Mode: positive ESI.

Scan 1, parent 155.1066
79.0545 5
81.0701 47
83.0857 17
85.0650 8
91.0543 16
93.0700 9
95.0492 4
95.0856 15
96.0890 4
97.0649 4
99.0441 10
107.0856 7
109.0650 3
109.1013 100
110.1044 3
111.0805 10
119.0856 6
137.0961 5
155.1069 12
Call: Ion formula C9H15O2+; adduct and structure open. RT = 5.9 min

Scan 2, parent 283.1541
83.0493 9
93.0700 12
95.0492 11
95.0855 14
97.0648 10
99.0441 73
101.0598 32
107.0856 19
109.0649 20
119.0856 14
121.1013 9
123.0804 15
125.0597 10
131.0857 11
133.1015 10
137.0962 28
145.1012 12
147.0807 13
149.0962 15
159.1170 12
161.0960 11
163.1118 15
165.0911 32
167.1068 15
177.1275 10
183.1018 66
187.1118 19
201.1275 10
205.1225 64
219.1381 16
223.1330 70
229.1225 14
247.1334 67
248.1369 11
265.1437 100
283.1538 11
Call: Ion formula C15H23O5+; adduct and structure open. RT = 6.1 min

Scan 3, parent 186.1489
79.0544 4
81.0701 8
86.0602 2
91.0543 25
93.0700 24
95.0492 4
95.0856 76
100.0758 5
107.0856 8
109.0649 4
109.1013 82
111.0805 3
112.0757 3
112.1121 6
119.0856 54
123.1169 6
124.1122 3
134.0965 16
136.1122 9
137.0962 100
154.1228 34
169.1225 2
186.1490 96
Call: Ion formula C10H20NO2+; adduct and structure open. RT = 5.9 min

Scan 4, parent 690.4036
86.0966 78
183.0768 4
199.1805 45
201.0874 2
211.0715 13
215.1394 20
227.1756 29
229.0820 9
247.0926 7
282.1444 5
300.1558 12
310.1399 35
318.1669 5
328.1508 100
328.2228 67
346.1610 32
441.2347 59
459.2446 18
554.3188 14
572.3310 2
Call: Not annotated. RT = 6.0 min

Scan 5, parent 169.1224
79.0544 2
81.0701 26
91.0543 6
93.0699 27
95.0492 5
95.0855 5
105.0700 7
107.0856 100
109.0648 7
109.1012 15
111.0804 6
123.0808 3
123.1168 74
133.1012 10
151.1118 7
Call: Ion formula C10H17O2+; adduct and structure open. RT = 6.0 min

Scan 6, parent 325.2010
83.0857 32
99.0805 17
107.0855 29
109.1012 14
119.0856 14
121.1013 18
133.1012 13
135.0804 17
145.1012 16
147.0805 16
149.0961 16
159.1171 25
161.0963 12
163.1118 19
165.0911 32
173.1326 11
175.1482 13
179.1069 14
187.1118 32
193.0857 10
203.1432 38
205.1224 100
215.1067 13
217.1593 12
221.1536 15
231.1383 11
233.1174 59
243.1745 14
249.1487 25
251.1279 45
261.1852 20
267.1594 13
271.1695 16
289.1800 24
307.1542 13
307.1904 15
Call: Ion formula C18H29O5+; adduct and structure open. RT = 5.8 min

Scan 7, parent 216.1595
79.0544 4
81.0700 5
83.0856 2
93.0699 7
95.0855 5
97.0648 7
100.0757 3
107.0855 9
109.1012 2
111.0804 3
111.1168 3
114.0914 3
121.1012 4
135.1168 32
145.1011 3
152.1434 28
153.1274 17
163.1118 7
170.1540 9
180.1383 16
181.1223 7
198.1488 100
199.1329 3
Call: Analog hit: a known compound | CCCC(C)CC(CN)CC(=O)O | [M+H]+ | delta +27.9949 | +CO. 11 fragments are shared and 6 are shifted. That gives C11H21NO3 ([M+H]+). The link is tentative. RT = 5.9 min

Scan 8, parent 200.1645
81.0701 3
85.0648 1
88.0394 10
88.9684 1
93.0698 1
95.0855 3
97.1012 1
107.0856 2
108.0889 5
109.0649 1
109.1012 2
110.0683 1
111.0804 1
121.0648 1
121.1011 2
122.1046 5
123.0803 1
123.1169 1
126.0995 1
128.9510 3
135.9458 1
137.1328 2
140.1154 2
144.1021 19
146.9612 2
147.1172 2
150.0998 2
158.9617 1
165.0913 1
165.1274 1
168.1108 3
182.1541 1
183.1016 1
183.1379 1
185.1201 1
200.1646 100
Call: Ion formula C11H22NO2+; adduct and structure open. RT = 6.0 min

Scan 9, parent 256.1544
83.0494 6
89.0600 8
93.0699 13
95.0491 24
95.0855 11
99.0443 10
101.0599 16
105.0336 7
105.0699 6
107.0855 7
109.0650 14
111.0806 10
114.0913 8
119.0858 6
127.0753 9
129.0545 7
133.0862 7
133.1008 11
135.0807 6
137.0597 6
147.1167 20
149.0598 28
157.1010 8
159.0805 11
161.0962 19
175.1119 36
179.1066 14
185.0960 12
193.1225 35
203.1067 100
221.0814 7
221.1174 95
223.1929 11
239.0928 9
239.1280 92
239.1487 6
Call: Ion formula C13H22NO4+; adduct and structure open. This ion alone may not settle the call. RT = 5.8 min

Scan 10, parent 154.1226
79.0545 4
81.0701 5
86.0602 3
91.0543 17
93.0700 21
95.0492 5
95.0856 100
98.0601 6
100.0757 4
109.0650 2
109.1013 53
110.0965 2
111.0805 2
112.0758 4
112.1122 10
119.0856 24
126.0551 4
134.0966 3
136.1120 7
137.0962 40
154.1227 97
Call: Ion formula C9H16NO+; adduct and structure open. RT = 5.9 min

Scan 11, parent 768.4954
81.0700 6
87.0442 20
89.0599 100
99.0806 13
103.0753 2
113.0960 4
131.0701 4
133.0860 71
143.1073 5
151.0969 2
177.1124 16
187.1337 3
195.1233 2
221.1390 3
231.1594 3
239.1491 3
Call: Ion C34H74NO17+, likely [M+NH4]+ of C34H70O17; structure open. Class: Organooxygen compounds. RT = 5.9 min.
Chance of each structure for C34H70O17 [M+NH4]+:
CCC(CO)(COCCOCCOCCOCCOCCOCCOCCO)COCCOCCOCCOCCOCCOCCOCCO (in silico) 0.07
CCC(COCCOCCOCCOCCO)(COCCOCCOCCOCCOCCO)COCCOCCOCCOCCOCCO (in silico) 0.04
other 0.89

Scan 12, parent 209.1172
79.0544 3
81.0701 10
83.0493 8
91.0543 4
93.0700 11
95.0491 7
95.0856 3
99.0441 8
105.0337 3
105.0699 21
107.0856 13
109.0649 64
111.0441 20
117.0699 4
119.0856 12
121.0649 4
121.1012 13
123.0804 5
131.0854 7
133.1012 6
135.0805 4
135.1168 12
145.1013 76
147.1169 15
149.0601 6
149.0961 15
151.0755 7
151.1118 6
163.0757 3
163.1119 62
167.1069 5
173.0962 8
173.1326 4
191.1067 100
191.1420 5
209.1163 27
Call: Ion formula C12H17O3+; adduct and structure open. RT = 6.1 min

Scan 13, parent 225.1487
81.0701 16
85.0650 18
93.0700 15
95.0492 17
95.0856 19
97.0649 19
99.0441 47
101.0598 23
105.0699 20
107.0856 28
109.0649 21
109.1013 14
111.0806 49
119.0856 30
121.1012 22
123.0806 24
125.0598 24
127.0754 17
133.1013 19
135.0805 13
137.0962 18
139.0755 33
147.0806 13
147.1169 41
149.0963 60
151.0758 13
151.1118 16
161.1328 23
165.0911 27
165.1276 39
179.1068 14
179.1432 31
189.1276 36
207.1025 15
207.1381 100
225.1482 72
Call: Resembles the [M+H]+ spectrum of 7-methylidene-10-oxo-4-propan-2-ylundec-5-enoic acid (C=C(C=CC(CCC(=O)O)C(C)C)CCC(C)=O, m/z 253.1798); the precursor differs by -C2H4. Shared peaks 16, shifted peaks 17. That gives C13H20O3 ([M+H]+). The formula is firmer than the structure. RT = 5.9 min

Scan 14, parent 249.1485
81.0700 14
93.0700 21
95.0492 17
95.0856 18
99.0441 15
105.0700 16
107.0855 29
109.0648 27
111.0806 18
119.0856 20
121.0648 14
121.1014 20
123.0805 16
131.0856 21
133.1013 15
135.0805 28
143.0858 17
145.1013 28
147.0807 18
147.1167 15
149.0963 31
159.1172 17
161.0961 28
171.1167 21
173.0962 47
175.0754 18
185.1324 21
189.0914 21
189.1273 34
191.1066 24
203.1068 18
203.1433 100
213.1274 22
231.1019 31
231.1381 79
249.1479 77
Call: Ion formula C15H21O3+; adduct and structure open. RT = 5.8 min

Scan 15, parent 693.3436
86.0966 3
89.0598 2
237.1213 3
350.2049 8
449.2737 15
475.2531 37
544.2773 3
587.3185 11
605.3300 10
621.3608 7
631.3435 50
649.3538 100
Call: No confident match or formula. RT = 6.0 min

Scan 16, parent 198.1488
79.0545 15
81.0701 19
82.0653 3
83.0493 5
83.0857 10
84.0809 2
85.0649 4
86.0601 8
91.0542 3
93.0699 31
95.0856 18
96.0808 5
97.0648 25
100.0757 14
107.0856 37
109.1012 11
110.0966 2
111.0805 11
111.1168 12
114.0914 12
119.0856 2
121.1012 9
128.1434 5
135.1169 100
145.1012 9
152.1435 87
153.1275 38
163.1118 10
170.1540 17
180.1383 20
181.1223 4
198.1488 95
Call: Ion formula C11H20NO2+; adduct and structure open. RT = 5.9 min

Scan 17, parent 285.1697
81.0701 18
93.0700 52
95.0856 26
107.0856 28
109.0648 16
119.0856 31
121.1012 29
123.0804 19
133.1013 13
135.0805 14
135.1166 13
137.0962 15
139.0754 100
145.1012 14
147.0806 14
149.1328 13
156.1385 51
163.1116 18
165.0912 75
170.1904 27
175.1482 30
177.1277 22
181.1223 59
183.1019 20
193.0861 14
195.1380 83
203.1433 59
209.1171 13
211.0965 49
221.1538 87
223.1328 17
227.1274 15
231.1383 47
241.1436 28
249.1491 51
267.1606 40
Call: Ion C15H25O5+, likely [M+H]+ of C15H24O5; structure open. RT = 5.8 min

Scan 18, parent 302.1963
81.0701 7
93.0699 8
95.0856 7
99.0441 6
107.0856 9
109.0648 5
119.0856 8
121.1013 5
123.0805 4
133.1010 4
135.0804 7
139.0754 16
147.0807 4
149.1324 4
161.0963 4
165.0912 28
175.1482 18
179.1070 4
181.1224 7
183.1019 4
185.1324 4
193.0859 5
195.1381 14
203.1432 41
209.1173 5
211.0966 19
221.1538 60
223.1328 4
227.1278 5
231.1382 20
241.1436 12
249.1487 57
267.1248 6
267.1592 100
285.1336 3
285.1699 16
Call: Ion C15H28NO5+, likely [M+NH4]+ of C15H24O5; structure open. RT = 5.8 min

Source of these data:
Source given for the study: environmental samples
Mass spectrometer: Q Exactive
Study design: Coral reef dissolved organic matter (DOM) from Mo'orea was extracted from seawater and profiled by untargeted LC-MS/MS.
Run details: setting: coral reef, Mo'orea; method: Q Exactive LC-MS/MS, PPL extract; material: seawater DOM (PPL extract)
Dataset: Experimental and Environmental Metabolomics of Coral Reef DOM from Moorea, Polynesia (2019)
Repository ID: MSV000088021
